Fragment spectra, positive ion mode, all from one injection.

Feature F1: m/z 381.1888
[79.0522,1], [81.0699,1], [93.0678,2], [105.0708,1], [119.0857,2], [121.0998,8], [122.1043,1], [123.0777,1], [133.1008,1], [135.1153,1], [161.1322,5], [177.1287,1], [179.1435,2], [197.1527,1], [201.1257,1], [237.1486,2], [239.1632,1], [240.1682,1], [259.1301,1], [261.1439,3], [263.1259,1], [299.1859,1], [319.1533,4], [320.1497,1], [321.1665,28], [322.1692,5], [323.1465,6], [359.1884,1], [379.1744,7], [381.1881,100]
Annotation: C18H30NaO7+; most likely C18H30O7 as [M+Na]+. No structure assigned. Estimated probability 0.98. Retention 3.6 min.
Chance of each structure for C18H30O7 [M+Na]+: 0.16 2-[6-(2,4-diacetyloxybutyl)-3-methyloxan-2-yl]ethyl acetate, CC(=O)OCCC(CC1CCC(C)C(CCOC(C)=O)O1)OC(C)=O; 0.84 none of these
Peak assignments: 119.0857 = C9H11+; 121.0998 = C9H13+; 133.1008 = C10H13+; 161.1322 = C12H17+; 239.1632 = C14H23O3+; 261.1439 = C14H22NaO3+; 321.1665 = C16H26NaO5+ (loss of C2H4O2); 381.1881 = C18H30NaO7+ (precursor)

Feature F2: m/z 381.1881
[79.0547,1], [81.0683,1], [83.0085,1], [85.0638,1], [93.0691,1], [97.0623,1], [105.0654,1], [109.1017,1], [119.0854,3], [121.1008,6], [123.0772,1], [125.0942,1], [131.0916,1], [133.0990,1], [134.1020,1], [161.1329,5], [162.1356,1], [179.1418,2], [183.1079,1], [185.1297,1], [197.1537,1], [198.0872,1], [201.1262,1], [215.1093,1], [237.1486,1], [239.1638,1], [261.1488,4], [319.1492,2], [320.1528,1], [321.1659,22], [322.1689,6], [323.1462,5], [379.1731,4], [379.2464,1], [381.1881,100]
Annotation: C18H30NaO7+; most likely C18H30O7 as [M+Na]+. No structure assigned. Estimated probability 0.96. Retention 3.6 min.
Chance of each structure for C18H30O7 [M+Na]+: 0.16 2-[6-(2,4-diacetyloxybutyl)-3-methyloxan-2-yl]ethyl acetate, CC(=O)OCCC(CC1CCC(C)C(CCOC(C)=O)O1)OC(C)=O; 0.84 none of these
Peak assignments: 119.0854 = C9H11+; 121.1008 = C9H13+; 179.1418 = C12H19O+; 201.1262 = C14H17O+; 319.1492 = C16H24NaO5+ (loss of C2H6O2); 321.1659 = C16H26NaO5+ (loss of C2H4O2); 381.1881 = C18H30NaO7+ (precursor)

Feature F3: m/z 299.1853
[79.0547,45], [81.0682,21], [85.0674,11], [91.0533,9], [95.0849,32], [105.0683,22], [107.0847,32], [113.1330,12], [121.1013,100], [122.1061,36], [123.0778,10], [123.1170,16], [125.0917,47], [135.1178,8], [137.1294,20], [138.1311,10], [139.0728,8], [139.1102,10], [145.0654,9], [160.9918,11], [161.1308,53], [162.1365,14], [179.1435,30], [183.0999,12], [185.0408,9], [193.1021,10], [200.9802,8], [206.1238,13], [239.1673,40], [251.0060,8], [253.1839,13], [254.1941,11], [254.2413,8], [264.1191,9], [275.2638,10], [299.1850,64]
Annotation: Ion formula C16H27O5+; adduct and structure open. Estimated probability 0.94. Retention 3.6 min.
Chance of each structure for C16H26O5 [M+H]+: 0.10 COC1OC(OC(C)=O)C23OCCC2C(C)CCC3C1C; 0.03 CC(=O)OCCCC12OC1(C)CC(OC(C)=O)CC2(C)C; 0.87 none of these
Peak assignments: 79.0547 = C6H7+; 91.0533 = C7H7+; 95.0849 = C7H11+; 105.0683 = C8H9+; 107.0847 = C8H11+; 121.1013 = C9H13+; 123.1170 = C9H15+; 139.1102 = C9H15O+; 161.1308 = C12H17+; 183.0999 = C10H15O3+; 299.1850 = C16H27O5+ (precursor)

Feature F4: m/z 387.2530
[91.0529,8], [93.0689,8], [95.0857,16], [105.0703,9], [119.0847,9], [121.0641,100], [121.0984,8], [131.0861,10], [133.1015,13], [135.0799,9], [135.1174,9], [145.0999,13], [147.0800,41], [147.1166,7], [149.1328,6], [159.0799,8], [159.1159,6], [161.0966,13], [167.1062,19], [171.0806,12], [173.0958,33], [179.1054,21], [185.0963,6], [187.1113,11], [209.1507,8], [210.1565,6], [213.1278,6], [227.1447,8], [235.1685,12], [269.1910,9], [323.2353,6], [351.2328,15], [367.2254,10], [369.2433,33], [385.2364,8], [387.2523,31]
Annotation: C24H35O4+; most likely C24H34O4 as [M+H]+. No structure assigned. Estimated probability 0.96. Retention 3.6 min.
Chance of each structure for C24H34O4 [M+H]+: 0.18 7alpha-Hydroxy-3-oxochola-1,4-dien-24-oic Acid, CC(CCC(=O)O)C1CCC2C3C(O)CC4=CC(=O)C=CC4(C)C3CCC12C; 0.06 CC12C=CC(=O)C=C1CCC1C2CCC2(C)C(C(CO)CCC(=O)O)CCC12; 0.76 none of these
Peak assignments: 91.0529 = C7H7+; 93.0689 = C7H9+; 95.0857 = C7H11+; 119.0847 = C9H11+; 121.0641 = C8H9O+; 135.0799 = C9H11O+; 145.0999 = C11H13+; 147.0800 = C10H11O+; 147.1166 = C11H15+; 159.0799 = C11H11O+; 159.1159 = C12H15+; 167.1062 = C10H15O2+; 173.0958 = C12H13O+; 179.1054 = C11H15O2+; 187.1113 = C13H15O+; 235.1685 = C15H23O2+; 323.2353 = C23H31O+ (loss of CH2O2 + H2O); 387.2523 = C24H35O4+ (precursor)

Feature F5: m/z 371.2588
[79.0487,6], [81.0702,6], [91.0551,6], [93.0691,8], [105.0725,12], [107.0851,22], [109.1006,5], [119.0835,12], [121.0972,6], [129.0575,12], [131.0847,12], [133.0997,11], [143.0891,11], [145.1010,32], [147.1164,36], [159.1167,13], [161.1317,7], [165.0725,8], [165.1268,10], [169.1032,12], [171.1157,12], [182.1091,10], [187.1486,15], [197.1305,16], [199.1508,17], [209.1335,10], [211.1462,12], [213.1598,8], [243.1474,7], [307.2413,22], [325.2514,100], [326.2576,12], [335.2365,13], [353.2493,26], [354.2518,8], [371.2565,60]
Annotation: Ion formula C24H35O3+; adduct and structure open. Estimated probability 1.00. Retention 4.0 min.
Chance of each structure: 0.38 3,12-Diketocholanic acid, CC(CCC(=O)O)C1CCC2C3CCC4CC(=O)CCC4(C)C3CC(=O)C12C as [M+H-H2O]+; 0.03 3-alpha-7-beta-12-keto, CC(CCC(=O)O)C1CCC2C3C(O)CC4CC(O)CCC4(C)C3CC(=O)C12C as [M+H-2H2O]+; 0.59 none of these
Peak assignments: 81.0702 = C6H9+; 93.0691 = C7H9+; 107.0851 = C8H11+; 109.1006 = C8H13+; 131.0847 = C10H11+; 133.0997 = C10H13+; 145.1010 = C11H13+; 147.1164 = C11H15+; 159.1167 = C12H15+; 161.1317 = C12H17+; 165.1268 = C11H17O+; 171.1157 = C13H15+; 197.1305 = C15H17+; 211.1462 = C16H19+; 307.2413 = C23H31+ (loss of CH2O2 + H2O); 325.2514 = C23H33O+ (loss of CH2O2); 371.2565 = C24H35O3+ (precursor)

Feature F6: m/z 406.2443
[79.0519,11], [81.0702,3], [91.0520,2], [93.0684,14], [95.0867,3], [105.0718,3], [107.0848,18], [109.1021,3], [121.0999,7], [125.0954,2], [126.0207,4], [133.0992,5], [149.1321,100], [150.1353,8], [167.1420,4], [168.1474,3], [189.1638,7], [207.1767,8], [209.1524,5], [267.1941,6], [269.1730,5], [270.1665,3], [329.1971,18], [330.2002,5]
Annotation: C19H36NO8+; most likely C19H32O8 as [M+NH4]+. No structure assigned. Class: Carboxylic acids and derivatives. Estimated probability 0.95. Retention 4.1 min.
Peak assignments: 93.0684 = C7H9+; 107.0848 = C8H11+; 121.0999 = C9H13+; 149.1321 = C11H17+; 167.1420 = C11H19O+; 209.1524 = C13H21O2+; 267.1941 = C16H27O3+; 269.1730 = C15H25O4+

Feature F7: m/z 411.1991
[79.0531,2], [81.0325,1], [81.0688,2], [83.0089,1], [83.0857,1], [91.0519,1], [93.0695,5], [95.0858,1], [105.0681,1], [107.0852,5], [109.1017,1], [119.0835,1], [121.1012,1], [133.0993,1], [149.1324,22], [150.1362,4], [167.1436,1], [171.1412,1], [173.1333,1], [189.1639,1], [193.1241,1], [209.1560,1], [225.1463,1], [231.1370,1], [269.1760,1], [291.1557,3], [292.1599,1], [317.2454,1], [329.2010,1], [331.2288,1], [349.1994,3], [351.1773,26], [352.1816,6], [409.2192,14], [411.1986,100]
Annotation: C19H32NaO8+; most likely C19H32O8 as [M+Na]+. No structure assigned. Class: Carboxylic acids and derivatives. Estimated probability 0.98. Retention 4.1 min.
Peak assignments: 79.0531 = C6H7+; 81.0688 = C6H9+; 83.0089 = C2H4NaO2+; 93.0695 = C7H9+; 107.0852 = C8H11+; 121.1012 = C9H13+; 149.1324 = C11H17+; 291.1557 = C15H24NaO4+; 351.1773 = C19H27O6+ (loss of H5NaO2); 411.1986 = C19H32NaO8+ (precursor)

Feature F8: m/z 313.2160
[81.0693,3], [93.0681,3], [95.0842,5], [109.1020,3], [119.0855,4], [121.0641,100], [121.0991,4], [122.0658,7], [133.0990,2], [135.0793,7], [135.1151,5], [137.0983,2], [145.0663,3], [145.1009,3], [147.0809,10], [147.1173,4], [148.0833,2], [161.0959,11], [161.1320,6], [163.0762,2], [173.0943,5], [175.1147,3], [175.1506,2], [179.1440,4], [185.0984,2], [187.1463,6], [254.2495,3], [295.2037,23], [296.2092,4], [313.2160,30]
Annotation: C21H29O2+; most likely C21H28O2 as [M+H]+. No structure assigned. Estimated probability 0.90. Retention 4.1 min.
Chance of each structure for C21H28O2 [M+H]+: 0.48 Delta(1)-progesterone, CC(=O)C1CCC2C3CCC4=CC(=O)C=CC4(C)C3CCC12C; 0.05 CCCC12CCC3C(CCC4=CC(=O)C=CC43C)C1CCC2=O; 0.05 18-hydroxypregna-1,4,20-trien-3-one, C=CC1CCC2C3CCC4=CC(=O)C=CC4(C)C3CCC12CO; 0.42 none of these
Peak assignments: 95.0842 = C7H11+; 119.0855 = C9H11+; 121.0641 = C8H9O+; 135.0793 = C9H11O+; 135.1151 = C10H15+; 161.0959 = C11H13O+; 161.1320 = C12H17+; 173.0943 = C12H13O+; 187.1463 = C14H19+; 295.2037 = C21H27O+ (loss of H2O); 313.2160 = C21H29O2+ (precursor)

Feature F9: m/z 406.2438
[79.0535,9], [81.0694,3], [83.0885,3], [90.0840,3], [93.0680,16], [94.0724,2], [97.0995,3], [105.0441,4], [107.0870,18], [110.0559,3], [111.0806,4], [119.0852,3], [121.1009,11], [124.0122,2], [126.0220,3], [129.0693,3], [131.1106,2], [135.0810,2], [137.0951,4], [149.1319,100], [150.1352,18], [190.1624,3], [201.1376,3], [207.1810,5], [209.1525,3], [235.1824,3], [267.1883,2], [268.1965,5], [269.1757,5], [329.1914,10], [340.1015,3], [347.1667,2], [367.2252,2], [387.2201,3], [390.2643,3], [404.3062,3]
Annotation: C19H36NO8+; most likely C19H32O8 as [M+NH4]+. No structure assigned. Another ion of the same compound would help confirm this. Estimated probability 0.92. Retention 4.1 min.
Peak assignments: 79.0535 = C6H7+; 121.1009 = C9H13+; 149.1319 = C11H17+

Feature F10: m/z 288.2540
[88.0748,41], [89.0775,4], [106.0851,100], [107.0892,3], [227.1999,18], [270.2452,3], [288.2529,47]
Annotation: [M+H]+ of C16H33NO3: Lauryl diethanolamide, CCCCCCCCCCCC(=O)N(CCO)CCO, or an isomer much like it. Estimated probability 0.98. Retention 4.1 min.
Chance of each structure for C16H33NO3 [M+H]+: 0.16 Lauryl diethanolamide, CCCCCCCCCCCC(=O)N(CCO)CCO; 0.84 none of these
Peak assignments: 88.0748 = C4H10NO+; 106.0851 = C4H12NO2+; 227.1999 = C14H27O2+ (loss of C2H7NO); 288.2529 = C16H34NO3+ (precursor)

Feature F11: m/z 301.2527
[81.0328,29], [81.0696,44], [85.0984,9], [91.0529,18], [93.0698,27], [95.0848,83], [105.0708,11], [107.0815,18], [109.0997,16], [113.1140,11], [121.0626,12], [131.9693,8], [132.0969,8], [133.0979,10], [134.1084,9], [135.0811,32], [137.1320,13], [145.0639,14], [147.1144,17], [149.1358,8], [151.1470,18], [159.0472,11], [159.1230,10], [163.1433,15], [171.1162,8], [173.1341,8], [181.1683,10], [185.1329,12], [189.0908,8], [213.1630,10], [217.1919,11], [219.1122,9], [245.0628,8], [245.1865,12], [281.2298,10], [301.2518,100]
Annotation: Ion formula C21H33O+; adduct and structure open. Estimated probability 0.98. Retention 4.3 min.
Chance of each structure: 0.21 Allylestrenol, C=CCC1(O)CCC2C3CCC4=CCCCC4C3CCC21C as [M+H]+; 0.07 CC12CCCC=C1CCC1C2CCC2(C)C(C3CO3)CCC12 as [M+H]+; 0.06 Pregnanetriol, CC(O)C1(O)CCC2C3CCC4CC(O)CCC4(C)C3CCC21C as [M+H-2H2O]+; 0.04 CC(O)C1CCC2C3CC=C4C=CCCC4(C)C3CCC12C as [M+H]+; 0.62 none of these
Peak assignments: 81.0328 = C5H5O+; 81.0696 = C6H9+; 91.0529 = C7H7+; 93.0698 = C7H9+; 95.0848 = C7H11+; 109.0997 = C8H13+; 134.1084 = C10H14+•; 137.1320 = C10H17+; 145.0639 = C10H9O+; 151.1470 = C11H19+; 171.1162 = C13H15+; 213.1630 = C16H21+ (loss of C5H12O); 301.2518 = C21H33O+ (precursor)

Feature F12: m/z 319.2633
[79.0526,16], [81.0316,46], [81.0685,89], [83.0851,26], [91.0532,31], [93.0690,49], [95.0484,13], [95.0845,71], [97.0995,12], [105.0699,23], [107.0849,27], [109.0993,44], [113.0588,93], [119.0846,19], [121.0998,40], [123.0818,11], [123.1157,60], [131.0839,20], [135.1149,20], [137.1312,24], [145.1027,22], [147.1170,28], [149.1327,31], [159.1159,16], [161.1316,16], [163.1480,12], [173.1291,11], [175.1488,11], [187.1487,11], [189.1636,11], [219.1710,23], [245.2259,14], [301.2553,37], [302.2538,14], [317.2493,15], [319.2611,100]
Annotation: Ion formula C21H35O2+; adduct and structure open. Estimated probability 1.00. Retention 4.3 min.
Peak assignments: 81.0685 = C6H9+; 83.0851 = C6H11+; 91.0532 = C7H7+; 93.0690 = C7H9+; 95.0484 = C6H7O+; 95.0845 = C7H11+; 105.0699 = C8H9+; 107.0849 = C8H11+; 113.0588 = C6H9O2+; 119.0846 = C9H11+; 121.0998 = C9H13+; 123.1157 = C9H15+; 131.0839 = C10H11+; 137.1312 = C10H17+; 147.1170 = C11H15+; 159.1159 = C12H15+; 161.1316 = C12H17+; 163.1480 = C12H19+; 189.1636 = C14H21+; 245.2259 = C18H29+ (loss of C3H6O2); 319.2611 = C21H35O2+ (precursor)

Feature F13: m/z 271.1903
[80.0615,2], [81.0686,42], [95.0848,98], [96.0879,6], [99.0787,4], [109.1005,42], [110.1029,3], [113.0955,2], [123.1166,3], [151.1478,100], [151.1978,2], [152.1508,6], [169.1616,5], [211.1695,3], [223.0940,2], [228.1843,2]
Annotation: C15H27O4+; most likely C15H26O4 as [M+H]+. No structure assigned. Estimated probability 0.92. Retention 4.4 min.
Chance of each structure for C15H26O4 [M+H]+: 0.08 [(Z)-2-acetyloxyundec-5-enyl] acetate, CCCCCC=CCCC(COC(C)=O)OC(C)=O; 0.04 CC(=O)OCCC1C(C)(C)CCCC1(C)OC(C)=O; 0.03 CCCCCC=CCC(CCOC(C)=O)OC(C)=O (in silico); 0.85 none of these
Peak assignments: 81.0686 = C6H9+; 95.0848 = C7H11+; 109.1005 = C8H13+; 151.1478 = C11H19+

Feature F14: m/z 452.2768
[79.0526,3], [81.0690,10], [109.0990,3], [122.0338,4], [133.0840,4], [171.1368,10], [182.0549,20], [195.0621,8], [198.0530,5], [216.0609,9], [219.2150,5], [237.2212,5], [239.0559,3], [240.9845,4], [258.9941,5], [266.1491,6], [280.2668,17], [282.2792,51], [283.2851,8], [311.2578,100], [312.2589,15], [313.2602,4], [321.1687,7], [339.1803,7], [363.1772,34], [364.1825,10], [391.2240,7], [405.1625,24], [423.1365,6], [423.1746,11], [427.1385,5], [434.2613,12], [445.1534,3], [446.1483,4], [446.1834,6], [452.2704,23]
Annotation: LPE 16:1, C21H42NO7P, [M+H]+; lysophosphatidylethanolamine by its class-specific fragments. Retention 4.4 min.
Peak assignments: 81.0690 = C6H9+; 171.1368 = C10H19O2+; 266.1491 = C11H25NO4P+; 452.2704 = C21H43NO7P+ (precursor)

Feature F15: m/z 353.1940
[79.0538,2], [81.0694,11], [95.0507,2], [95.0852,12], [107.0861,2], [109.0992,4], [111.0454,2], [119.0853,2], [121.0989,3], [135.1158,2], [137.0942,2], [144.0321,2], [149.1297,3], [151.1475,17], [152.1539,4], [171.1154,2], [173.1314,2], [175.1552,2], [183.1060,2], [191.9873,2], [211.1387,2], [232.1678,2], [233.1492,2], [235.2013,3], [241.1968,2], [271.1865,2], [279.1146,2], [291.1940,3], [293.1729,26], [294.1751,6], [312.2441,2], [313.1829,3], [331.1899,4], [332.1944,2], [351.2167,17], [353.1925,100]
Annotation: C17H30NaO6+; most likely C17H30O6 as [M+Na]+. No structure assigned. Estimated probability 0.94. Retention 4.6 min.
Chance of each structure for C17H30O6 [M+Na]+: 0.11 (3,7-diacetyloxy-2,8-dimethylnonan-5-yl) acetate, CC(=O)OC(CC(OC(C)=O)C(C)C)CC(OC(C)=O)C(C)C; 0.11 2,2-bis(acetyloxymethyl)nonyl acetate, CCCCCCCC(COC(C)=O)(COC(C)=O)COC(C)=O; 0.78 none of these
Peak assignments: 79.0538 = C6H7+; 81.0694 = C6H9+; 95.0852 = C7H11+; 119.0853 = C9H11+; 135.1158 = C10H15+; 151.1475 = C11H19+; 171.1154 = C13H15+; 173.1314 = C13H17+; 233.1492 = C13H22NaO2+; 235.2013 = C14H28NaO+; 271.1865 = C13H28NaO4+ (loss of C4H2O2); 293.1729 = C17H25O4+ (loss of H5NaO2); 353.1925 = C17H30NaO6+ (precursor)

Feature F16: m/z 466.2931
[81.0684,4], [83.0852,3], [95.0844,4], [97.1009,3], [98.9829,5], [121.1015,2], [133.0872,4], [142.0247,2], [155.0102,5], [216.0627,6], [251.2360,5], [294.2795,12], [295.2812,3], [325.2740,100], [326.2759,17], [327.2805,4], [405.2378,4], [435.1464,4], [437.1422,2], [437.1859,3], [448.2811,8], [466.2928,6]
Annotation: LPE 17:1, C22H44NO7P, [M+H]+; lysophosphatidylethanolamine by its class-specific fragments. Double-bond position and branching are not determined. Retention 4.7 min.
Peak assignments: 95.0844 = C7H11+; 98.9829 = H4O4P+; 155.0102 = C3H8O5P+; 216.0627 = C5H15NO6P+; 251.2360 = C17H31O+; 405.2378 = C20H38O6P+ (loss of C2H7NO); 448.2811 = C22H43NO6P+ (loss of H2O); 466.2928 = C22H45NO7P+ (precursor)

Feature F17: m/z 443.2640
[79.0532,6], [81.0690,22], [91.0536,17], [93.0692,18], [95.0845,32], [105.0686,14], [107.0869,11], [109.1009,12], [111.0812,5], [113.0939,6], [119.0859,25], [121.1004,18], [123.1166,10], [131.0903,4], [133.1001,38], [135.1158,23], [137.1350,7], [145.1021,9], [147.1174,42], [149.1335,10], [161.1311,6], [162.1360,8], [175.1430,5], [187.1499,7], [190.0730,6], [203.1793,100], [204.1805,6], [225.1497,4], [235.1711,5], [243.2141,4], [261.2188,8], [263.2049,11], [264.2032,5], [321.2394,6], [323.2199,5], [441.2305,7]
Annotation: C23H39O8+; most likely C23H38O8 as [M+H]+. No structure assigned. Estimated probability 0.91. Retention 4.7 min.
Peak assignments: 79.0532 = C6H7+; 81.0690 = C6H9+; 91.0536 = C7H7+; 93.0692 = C7H9+; 95.0845 = C7H11+; 105.0686 = C8H9+; 109.1009 = C8H13+; 121.1004 = C9H13+; 123.1166 = C9H15+; 133.1001 = C10H13+; 135.1158 = C10H15+; 161.1311 = C12H17+; 203.1793 = C15H23+; 261.2188 = C18H29O+; 323.2199 = C19H31O4+

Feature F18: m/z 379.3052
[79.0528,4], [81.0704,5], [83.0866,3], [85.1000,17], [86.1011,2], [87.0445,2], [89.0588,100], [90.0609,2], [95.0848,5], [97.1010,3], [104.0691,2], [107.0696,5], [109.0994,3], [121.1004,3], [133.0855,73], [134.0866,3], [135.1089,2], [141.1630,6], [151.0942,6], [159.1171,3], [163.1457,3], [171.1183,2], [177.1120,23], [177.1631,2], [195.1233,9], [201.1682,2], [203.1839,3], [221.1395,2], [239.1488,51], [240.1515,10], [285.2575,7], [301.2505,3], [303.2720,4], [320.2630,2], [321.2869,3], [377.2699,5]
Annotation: C20H43O6+; most likely C20H42O6 as [M+H]+. No structure assigned. Estimated probability 0.96. Retention 4.8 min.
Chance of each structure for C20H42O6 [M+H]+: 0.43 2-[2-[2-[2-(2-decoxyethoxy)ethoxy]ethoxy]ethoxy]ethanol, CCCCCCCCCCOCCOCCOCCOCCOCCO; 0.17 CCCCCCCCC(C)OCCOCCOCCOCCOCCO; 0.04 CCCCCCC(C)CCOCCOCCOCCOCCOCCO; 0.36 none of these
Peak assignments: 85.1000 = C6H13+; 89.0588 = C4H9O2+; 95.0848 = C7H11+; 107.0696 = C4H11O3+; 133.0855 = C6H13O3+; 141.1630 = C10H21+; 177.1120 = C8H17O4+

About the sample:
Organism or sample type: Homo sapiens
Mass spectrometer: maXis
Study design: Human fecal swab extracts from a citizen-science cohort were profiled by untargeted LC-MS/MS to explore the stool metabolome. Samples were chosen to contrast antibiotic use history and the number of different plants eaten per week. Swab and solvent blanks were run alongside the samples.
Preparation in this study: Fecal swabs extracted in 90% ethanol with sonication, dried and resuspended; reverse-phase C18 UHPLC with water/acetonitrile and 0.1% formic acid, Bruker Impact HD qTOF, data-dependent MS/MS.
Material: feces (swab extract)
Extract: 90% ethanol
Data set: AMG 500 09202016
